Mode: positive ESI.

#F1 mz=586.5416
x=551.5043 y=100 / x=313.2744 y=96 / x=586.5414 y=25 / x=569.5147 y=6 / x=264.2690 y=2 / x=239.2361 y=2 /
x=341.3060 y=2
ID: Lipid: DG 16:0_16:0 (C35H68O5, [M+NH4]+). tR 470 s.
Peaks:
  586.5414: C35H72NO5+ precursor
  569.5147: C35H69O5+
  551.5043: C35H67O4+
  313.2744: C19H37O3+

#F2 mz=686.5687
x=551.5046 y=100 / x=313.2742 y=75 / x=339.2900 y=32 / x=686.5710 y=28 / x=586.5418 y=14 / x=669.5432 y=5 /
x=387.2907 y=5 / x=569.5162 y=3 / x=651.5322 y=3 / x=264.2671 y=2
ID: Tentative composition C43H76NO5+. tR 470 s.
Peaks:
  686.5710: C43H76NO5+ precursor
  586.5418: C35H72NO5+
  551.5046: C35H67O4+
  387.2907: C25H39O3+
  339.2900: C21H39O3+
  313.2742: C19H37O3+

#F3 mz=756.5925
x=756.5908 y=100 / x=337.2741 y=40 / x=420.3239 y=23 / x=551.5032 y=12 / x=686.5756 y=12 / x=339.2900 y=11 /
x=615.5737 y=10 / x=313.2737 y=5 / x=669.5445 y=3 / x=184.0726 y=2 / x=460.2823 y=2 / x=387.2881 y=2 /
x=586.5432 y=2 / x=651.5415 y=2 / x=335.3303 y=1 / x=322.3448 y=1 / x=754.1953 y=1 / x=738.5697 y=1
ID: Composition C43H83NO7P+; not identified further. Class: Glycerophospholipids. tR 471 s.
Peaks:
  756.5908: C43H83NO7P+ precursor
  615.5737: C41H75O3+
  551.5032: C35H67O4+
  460.2823: C23H43NO6P+
  420.3239: C22H47NO4P+
  339.2900: C21H39O3+
  337.2741: C21H37O3+
  313.2737: C19H37O3+

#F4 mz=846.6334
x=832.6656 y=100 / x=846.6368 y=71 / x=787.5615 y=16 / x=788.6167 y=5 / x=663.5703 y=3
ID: No annotation. tR 472 s.

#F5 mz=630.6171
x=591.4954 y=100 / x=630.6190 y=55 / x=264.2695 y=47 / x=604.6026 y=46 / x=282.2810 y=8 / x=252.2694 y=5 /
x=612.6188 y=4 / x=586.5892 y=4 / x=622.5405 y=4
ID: Level 3: Cer 18:1;O2/24:1 | C42H81NO3 | [M+H-H2O]+. Double-bond positions are not determined. tR 473 s.
Peaks:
  630.6190: C42H80NO2+ precursor
  604.6026: C40H78NO2+
  282.2810: C18H36NO+
  264.2695: C18H34N+
  252.2694: C17H34N+

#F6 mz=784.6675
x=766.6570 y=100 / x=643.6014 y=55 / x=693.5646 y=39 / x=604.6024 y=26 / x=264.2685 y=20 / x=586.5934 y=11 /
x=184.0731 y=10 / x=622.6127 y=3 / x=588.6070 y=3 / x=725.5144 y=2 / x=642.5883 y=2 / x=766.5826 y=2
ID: Likely formula C46H89NO8 ([M+H]+, ion C46H90NO8+). Class: Sphingolipids. tR 474 s.
Peaks:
  766.6570: C46H88NO7+
  643.6014: C43H79O3+
  604.6024: C40H78NO2+
  586.5934: C40H76NO+
  264.2685: C18H34N+
  184.0731: C9H12O4+•

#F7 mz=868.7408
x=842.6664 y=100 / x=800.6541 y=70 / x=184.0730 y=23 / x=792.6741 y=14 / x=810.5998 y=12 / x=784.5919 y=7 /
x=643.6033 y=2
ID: No confident match or formula. tR 474 s.

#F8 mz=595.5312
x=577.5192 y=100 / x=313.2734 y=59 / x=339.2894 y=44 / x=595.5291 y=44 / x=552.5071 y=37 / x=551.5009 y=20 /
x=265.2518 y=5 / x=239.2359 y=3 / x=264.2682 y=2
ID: Tentative composition C37H71O5+. tR 475 s.
Peaks:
  595.5291: C37H71O5+ precursor
  577.5192: C37H69O4+
  339.2894: C21H39O3+
  313.2734: C19H37O3+

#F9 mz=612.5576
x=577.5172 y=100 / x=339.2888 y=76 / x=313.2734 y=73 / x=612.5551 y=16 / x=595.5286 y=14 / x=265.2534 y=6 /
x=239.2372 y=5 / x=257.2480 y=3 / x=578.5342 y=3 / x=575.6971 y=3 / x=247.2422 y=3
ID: Lipid: DG 16:0_18:1 (C37H70O5, [M+NH4]+). tR 476 s.
Peaks:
  612.5551: C37H74NO5+ precursor
  595.5286: C37H71O5+
  339.2888: C21H39O3+
  313.2734: C19H37O3+
  265.2534: C18H33O+
  239.2372: C16H31O+

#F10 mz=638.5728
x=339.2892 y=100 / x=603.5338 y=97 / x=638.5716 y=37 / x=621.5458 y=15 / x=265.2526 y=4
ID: Lipid: DG 18:1_18:1 (C39H72O5, [M+NH4]+). tR 480 s.
Peaks:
  638.5716: C39H76NO5+ precursor
  621.5458: C39H73O5+
  603.5338: C39H71O4+
  339.2892: C21H39O3+

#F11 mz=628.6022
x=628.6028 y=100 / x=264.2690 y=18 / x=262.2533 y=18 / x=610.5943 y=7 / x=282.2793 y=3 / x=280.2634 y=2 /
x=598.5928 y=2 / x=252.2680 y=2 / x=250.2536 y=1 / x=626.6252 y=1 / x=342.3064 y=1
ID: Composition C42H78NO2+; not identified further. Class: Sphingolipids. tR 486 s.
Peaks:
  628.6028: C42H78NO2+ precursor
  610.5943: C42H76NO+
  598.5928: C41H76NO+
  282.2793: C18H36NO+
  280.2634: C18H34NO+
  264.2690: C18H34N+
  262.2533: C18H32N+
  252.2680: C17H34N+
  250.2536: C17H32N+

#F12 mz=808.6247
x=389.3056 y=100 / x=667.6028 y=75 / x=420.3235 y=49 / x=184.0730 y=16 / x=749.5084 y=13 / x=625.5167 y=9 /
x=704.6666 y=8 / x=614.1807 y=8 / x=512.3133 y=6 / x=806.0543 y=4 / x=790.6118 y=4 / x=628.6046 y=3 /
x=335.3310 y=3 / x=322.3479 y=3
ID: Composition C47H87NO7P+; not identified further. Class: Glycerophospholipids. tR 487 s.
Peaks:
  790.6118: C47H85NO6P+
  667.6028: C45H79O3+
  625.5167: C34H74O7P+
  512.3133: C27H47NO6P+
  420.3235: C22H47NO4P+
  389.3056: C25H41O3+
  184.0730: C5H15NO4P+

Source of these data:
Organism or sample type: Mus musculus
Sample: material: plasma; time: 10.4 months of age; method: QTOF positive mode; treatment: control diet (maternal)
Project: Metabolomics Workbench ST000779 - GNPS - Lipidomics pilot project for mice exposure to bisphenol A and high fat diets
Accession: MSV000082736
